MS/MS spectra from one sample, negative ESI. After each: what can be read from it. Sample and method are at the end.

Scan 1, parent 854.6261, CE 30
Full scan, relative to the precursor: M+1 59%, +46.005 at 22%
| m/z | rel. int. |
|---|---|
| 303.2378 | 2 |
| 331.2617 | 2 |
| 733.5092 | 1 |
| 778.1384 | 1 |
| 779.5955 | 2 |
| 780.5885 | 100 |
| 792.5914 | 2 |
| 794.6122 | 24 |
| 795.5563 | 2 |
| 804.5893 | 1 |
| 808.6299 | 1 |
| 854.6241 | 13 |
Ion C48H89NO9P-, likely [M+CH3COO]- of C46H86NO7P; structure open. Likely class: Glycerophospholipids. It comes off at 1.8 min.
Annotated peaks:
  780.5885 C45H83NO7P-
  854.6241 C48H89NO9P- (precursor)

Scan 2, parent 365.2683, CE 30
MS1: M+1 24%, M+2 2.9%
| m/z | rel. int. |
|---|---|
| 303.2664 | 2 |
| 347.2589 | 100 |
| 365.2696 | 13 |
Ion C22H37O4-, likely [M-H]- of C22H38O4; structure open. It comes off at 1.5 min.
Annotated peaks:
  347.2589 C22H35O3-
  365.2696 C22H37O4- (precursor)

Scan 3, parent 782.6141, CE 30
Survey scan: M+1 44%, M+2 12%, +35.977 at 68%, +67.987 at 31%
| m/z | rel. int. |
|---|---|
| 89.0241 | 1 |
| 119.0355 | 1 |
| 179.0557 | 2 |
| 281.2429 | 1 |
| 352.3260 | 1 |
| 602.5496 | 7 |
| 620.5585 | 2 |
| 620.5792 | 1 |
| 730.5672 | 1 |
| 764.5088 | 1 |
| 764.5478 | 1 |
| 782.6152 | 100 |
Composition C45H84NO9-; not identified further. Likely class: Sphingolipids. It comes off at 1.6 min.
Annotated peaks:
  89.0241 C3H5O3-
  119.0355 C4H7O4-
  179.0557 C6H11O6-
  602.5496 C39H72NO3-
  620.5792 C43H74NO-
  782.6152 C45H84NO9- (precursor)

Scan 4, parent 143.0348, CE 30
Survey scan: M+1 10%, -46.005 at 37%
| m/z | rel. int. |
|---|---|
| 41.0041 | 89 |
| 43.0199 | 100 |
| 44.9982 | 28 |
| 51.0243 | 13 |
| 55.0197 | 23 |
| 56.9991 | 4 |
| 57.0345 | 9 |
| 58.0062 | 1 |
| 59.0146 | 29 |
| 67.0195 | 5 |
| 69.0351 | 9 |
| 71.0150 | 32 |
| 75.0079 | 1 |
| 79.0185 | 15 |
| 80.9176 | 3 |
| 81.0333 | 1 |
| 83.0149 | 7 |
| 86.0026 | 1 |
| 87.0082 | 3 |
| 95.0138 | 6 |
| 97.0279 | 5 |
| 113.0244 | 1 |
Composition C6H7O4-; not identified further. It comes off at 1.1 min.
Annotated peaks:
  41.0041 C2HO-
  43.0199 C2H3O-
  44.9982 CHO2-
  51.0243 C4H3-
  55.0197 C3H3O-
  56.9991 C2HO2-
  57.0345 C3H5O-
  59.0146 C2H3O2-
  67.0195 C4H3O-
  69.0351 C4H5O-
  79.0185 C5H3O-
  95.0138 C5H3O2-

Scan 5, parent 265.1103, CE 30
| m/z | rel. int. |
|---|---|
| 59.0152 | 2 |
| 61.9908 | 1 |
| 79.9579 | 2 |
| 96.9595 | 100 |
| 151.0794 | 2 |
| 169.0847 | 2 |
Ion C11H21O5S-, likely [M-H]- of C11H22O5S; structure open. Likely class: Organic sulfuric acids and derivatives. It comes off at 1.8 min.
Possible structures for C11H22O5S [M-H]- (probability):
  3-oxoundecyl hydrogen sulfate, CCCCCCCCC(=O)CCOS(=O)(=O)O: 13%
  none of these: 87%
Annotated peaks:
  96.9595 HO4S-

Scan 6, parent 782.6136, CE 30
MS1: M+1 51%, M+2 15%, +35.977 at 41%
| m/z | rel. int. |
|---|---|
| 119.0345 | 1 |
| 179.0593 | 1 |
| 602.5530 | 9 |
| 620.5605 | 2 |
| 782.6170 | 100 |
[M-H]- of HexCer 39:2;O3, C45H85NO9. It comes off at 1.8 min.
Annotated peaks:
  119.0345 C4H7O4-
  602.5530 C39H72NO3-
  620.5605 C39H74NO4-
  782.6170 C45H84NO9- (precursor)

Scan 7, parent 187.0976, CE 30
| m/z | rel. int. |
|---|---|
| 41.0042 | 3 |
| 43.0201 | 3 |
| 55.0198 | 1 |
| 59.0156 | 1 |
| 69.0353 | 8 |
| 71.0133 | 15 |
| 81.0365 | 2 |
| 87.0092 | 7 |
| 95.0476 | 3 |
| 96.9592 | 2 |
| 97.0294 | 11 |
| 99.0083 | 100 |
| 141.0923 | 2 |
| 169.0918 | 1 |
Composition C9H15O4-; not identified further. It comes off at 1.7 min.
Annotated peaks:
  69.0353 C4H5O-
  71.0133 C3H3O2-
  87.0092 C3H3O3-
  97.0294 C5H5O2-
  99.0083 C4H3O3-

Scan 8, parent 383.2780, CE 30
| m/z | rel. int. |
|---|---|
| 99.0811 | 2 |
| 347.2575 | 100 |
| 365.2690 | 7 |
Ion C22H39O5-, likely [M-H]- of C22H40O5; structure open. It comes off at 1.4 min.
Possible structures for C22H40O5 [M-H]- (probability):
  CCCCC(C)(O)CC=CC1C(O)CC(=O)C1CCCCCCC(O)CO: 9%
  CCCCC(C)CC(O)CCC1C(O)CC(=O)C1CCCCCCC(=O)O (in silico): 3%
  none of these: 88%
Annotated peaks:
  347.2575 C22H35O3-
  365.2690 C22H37O4-

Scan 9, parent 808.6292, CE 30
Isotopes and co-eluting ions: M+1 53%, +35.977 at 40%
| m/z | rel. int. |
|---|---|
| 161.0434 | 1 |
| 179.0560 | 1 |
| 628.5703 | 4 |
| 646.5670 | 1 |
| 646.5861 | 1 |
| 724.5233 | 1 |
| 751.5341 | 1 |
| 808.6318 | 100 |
Ion C47H86NO9-, likely [M-H]- of C47H87NO9; structure open. Likely class: Sphingolipids. It comes off at 1.6 min.
Annotated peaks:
  179.0560 C6H11O6-
  628.5703 C41H74NO3-
  646.5670 C45H74O2-•
  808.6318 C47H86NO9- (precursor)

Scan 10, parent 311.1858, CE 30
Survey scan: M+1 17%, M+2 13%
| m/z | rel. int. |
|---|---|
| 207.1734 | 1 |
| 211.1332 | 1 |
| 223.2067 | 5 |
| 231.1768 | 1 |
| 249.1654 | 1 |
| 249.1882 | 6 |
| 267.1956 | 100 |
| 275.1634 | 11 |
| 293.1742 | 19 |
Ion C17H27O5-, likely [M-H]- of C17H28O5; structure open. It comes off at 1.2 min.
Possible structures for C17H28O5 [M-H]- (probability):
  11-(2-hydroxy-3,4-dimethyl-5-oxofuran-2-yl)undecanoic acid, CC1=C(C)C(O)(CCCCCCCCCCC(=O)O)OC1=O: 35%
  none of these: 65%
Annotated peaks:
  223.2067 C15H27O-
  267.1956 C16H27O3-
  293.1742 C17H25O4-

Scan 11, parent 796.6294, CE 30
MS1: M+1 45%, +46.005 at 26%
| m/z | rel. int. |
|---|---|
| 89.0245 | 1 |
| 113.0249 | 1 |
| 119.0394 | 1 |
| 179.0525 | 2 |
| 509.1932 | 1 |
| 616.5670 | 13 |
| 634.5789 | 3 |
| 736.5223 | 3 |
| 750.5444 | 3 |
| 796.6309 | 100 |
[M-H]- of HexCer 40:2;O3, C46H87NO9. It comes off at 1.6 min.
Annotated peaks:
  89.0245 C3H5O3-
  113.0249 C5H5O3-
  616.5670 C40H74NO3-
  634.5789 C40H76NO4-
  796.6309 C46H86NO9- (precursor)

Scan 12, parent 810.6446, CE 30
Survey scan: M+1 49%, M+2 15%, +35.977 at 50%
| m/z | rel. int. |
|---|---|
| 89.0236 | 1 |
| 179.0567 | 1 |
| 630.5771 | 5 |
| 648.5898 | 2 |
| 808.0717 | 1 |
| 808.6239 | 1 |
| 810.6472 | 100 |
[M-H]- of HexCer 41:2;O3, C47H89NO9. It comes off at 1.7 min.
Annotated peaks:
  89.0236 C3H5O3-
  179.0567 C6H11O6-
  648.5898 C41H78NO4-
  810.6472 C47H88NO9- (precursor)

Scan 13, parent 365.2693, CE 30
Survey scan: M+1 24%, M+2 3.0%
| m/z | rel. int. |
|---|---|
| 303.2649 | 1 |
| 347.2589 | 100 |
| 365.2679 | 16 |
Ion C22H37O4-, likely [M-H]- of C22H38O4; structure open. Likely class: Fatty Acyls. It comes off at 1.6 min.
Annotated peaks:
  347.2589 C22H35O3-
  365.2679 C22H37O4- (precursor)

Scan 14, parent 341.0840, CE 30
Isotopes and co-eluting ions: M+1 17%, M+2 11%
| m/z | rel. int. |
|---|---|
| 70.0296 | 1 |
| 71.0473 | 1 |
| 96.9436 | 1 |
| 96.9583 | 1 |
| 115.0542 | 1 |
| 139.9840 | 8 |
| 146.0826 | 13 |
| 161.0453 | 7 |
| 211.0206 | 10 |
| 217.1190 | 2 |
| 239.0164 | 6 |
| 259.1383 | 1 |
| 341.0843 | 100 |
Ion C11H21N2O6S2-, likely [M-H]- of C11H22N2O6S2; structure open. It comes off at 1.3 min.
Possible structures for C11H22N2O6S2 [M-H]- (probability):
  CC(C)(CO)C(O)C(=O)NCCC(=O)NCCS(=O)(=O)S (in silico): 12%
  none of these: 88%
Annotated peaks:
  70.0296 C3H4NO-
  139.9840 C2H6NO2S2-
  146.0826 C6H12NO3-
  161.0453 C6H9O5-
  211.0206 C5H11N2O3S2-
  217.1190 C9H17N2O4-
  239.0164 C6H11N2O4S2-
  341.0843 C11H21N2O6S2- (precursor)

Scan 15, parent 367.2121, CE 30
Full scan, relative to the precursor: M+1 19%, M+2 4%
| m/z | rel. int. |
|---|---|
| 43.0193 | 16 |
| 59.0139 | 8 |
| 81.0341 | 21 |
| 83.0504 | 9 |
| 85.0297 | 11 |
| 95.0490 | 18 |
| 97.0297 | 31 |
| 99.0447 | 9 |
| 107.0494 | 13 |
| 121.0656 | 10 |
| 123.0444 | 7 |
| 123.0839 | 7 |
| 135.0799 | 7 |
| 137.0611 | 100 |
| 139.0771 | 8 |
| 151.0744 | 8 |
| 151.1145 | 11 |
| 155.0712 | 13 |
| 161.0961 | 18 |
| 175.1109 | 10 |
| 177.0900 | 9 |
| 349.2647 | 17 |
Ion C20H31O6-, likely [M-H]- of C20H32O6; structure open. It comes off at 1.1 min.
Annotated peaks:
  43.0193 C2H3O-
  59.0139 C2H3O2-
  81.0341 C5H5O-
  83.0504 C5H7O-
  85.0297 C4H5O2-
  97.0297 C5H5O2-
  99.0447 C5H7O2-
  107.0494 C7H7O-
  121.0656 C8H9O-
  123.0444 C7H7O2-
  137.0611 C8H9O2-
  139.0771 C8H11O2-
  155.0712 C8H11O3-

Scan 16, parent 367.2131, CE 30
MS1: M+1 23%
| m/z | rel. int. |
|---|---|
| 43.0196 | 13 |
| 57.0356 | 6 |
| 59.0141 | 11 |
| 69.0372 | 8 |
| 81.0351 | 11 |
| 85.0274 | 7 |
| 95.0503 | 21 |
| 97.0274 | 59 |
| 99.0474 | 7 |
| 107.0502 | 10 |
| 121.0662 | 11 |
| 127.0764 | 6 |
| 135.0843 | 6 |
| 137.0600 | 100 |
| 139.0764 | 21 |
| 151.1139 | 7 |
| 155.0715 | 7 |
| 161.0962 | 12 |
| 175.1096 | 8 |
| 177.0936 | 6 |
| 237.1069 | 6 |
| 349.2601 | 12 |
Ion C20H31O6-, likely [M-H]- of C20H32O6; structure open. It comes off at 1.2 min.
Annotated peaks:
  43.0196 C2H3O-
  59.0141 C2H3O2-
  81.0351 C5H5O-
  95.0503 C6H7O-
  107.0502 C7H7O-
  121.0662 C8H9O-
  127.0764 C7H11O2-
  137.0600 C8H9O2-
  139.0764 C8H11O2-
  155.0715 C8H11O3-
  161.0962 C11H13O-

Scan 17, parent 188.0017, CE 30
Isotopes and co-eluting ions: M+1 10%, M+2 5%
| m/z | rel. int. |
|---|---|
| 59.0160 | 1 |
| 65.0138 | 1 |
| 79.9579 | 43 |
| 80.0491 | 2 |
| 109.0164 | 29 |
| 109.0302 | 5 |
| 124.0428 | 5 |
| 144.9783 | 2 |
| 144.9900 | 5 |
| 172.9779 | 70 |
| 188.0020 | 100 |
Ion C6H6NO4S-, likely [M-H]- of C6H7NO4S; structure open. It comes off at 1.1 min.
Possible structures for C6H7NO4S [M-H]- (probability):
  5-methoxypyridine-3-sulfonic acid, COc1cncc(S(=O)(=O)O)c1: 22%
  6-methoxypyridine-3-sulfonic acid, COc1ccc(S(=O)(=O)O)cn1: 17%
  none of these: 61%
Annotated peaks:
  109.0164 C5H3NO2-•
  109.0302 C6H5O2-
  172.9779 C5H3NO4S-•
  188.0020 C6H6NO4S- (precursor)

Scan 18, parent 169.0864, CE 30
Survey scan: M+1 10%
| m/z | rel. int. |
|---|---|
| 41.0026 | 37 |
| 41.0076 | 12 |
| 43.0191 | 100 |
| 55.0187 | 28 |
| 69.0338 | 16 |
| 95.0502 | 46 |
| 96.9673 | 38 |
Composition C9H13O3-; not identified further. It comes off at 1.5 min.
Annotated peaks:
  41.0026 C2HO-
  43.0191 C2H3O-
  55.0187 C3H3O-
  69.0338 C4H5O-
  95.0502 C6H7O-

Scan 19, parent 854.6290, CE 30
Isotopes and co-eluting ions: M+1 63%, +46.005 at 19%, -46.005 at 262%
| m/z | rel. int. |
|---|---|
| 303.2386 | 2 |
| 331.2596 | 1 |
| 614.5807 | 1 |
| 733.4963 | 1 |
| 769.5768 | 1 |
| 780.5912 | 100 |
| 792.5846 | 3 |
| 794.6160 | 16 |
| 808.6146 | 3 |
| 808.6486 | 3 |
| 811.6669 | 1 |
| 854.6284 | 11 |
Composition C48H89NO9P-; not identified further. Likely class: Glycerophospholipids. It comes off at 1.7 min.
Annotated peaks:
  780.5912 C45H83NO7P-
  854.6284 C48H89NO9P- (precursor)

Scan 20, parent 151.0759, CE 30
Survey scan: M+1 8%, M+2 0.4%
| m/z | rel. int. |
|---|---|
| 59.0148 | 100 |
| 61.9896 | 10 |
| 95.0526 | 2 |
Composition C9H11O2-; not identified further. Another ion of the same compound would help confirm this. It comes off at 1.7 min.
Annotated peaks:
  59.0148 C2H3O2-

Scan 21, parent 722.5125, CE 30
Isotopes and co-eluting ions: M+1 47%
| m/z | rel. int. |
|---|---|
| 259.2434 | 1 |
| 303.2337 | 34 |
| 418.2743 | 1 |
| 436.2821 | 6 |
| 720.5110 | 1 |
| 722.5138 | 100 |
Composition C41H73NO7P-; not identified further. It comes off at 1.7 min.
Annotated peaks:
  303.2337 C20H31O2-
  436.2821 C21H43NO6P-

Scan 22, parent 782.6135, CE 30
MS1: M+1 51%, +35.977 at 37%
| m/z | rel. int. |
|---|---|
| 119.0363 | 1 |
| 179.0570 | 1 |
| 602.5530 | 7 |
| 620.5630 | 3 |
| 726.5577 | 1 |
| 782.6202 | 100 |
[M-H]- of HexCer 39:2;O3, C45H85NO9. It comes off at 1.7 min.
Annotated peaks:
  179.0570 C6H11O6-
  602.5530 C39H72NO3-
  620.5630 C39H74NO4-
  782.6202 C45H84NO9- (precursor)

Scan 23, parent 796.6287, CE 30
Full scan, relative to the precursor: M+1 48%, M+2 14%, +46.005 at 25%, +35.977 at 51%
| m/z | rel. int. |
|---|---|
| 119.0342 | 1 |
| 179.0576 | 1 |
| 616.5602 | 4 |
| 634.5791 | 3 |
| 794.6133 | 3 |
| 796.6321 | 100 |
Ion C46H86NO9-, likely [M-H]- of C46H87NO9; structure open. Likely class: Sphingolipids. It comes off at 1.7 min.
Annotated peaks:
  119.0342 C4H7O4-
  616.5602 C44H72O-•
  634.5791 C40H76NO4-
  796.6321 C46H86NO9- (precursor)

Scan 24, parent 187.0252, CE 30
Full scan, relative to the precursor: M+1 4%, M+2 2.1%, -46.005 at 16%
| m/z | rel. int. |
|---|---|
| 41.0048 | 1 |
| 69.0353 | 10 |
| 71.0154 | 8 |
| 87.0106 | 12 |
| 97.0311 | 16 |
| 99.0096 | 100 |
Composition C7H7O6-; not identified further. It comes off at 1.3 min.
Annotated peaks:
  69.0353 C4H5O-
  99.0096 C4H3O3-

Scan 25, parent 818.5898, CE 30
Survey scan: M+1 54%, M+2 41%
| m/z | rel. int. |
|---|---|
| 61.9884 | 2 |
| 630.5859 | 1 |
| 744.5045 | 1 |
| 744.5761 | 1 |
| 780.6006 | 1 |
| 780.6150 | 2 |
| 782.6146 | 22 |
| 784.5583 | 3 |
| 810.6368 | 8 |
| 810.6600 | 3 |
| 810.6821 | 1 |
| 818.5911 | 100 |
[M+Cl]- of HexCer 39:2;O3, C45H85NO9. Another ion of the same compound would help confirm this. It comes off at 1.8 min.
Annotated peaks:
  630.5859 C41H76NO3-
  782.6146 C45H84NO9-
  784.5583 C45H81ClO8-•
  818.5911 C45H85ClNO9- (precursor)

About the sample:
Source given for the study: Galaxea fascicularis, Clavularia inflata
Instrument: ABI Sciex 6600 TripleTOF
Run details: material: whole coral holobiont; treatment: control (27 °C); time: 72 h; method: HILIC, negative mode; chromatography: HILIC; ACQUITY UPLC BEH Amide (100 x 2.1mm,1.7um)
Title: Lineage-Specific Thermal Tolerance Mechanisms in Stony and Soft Corals: Insights from Photophysiology and Metabolomics
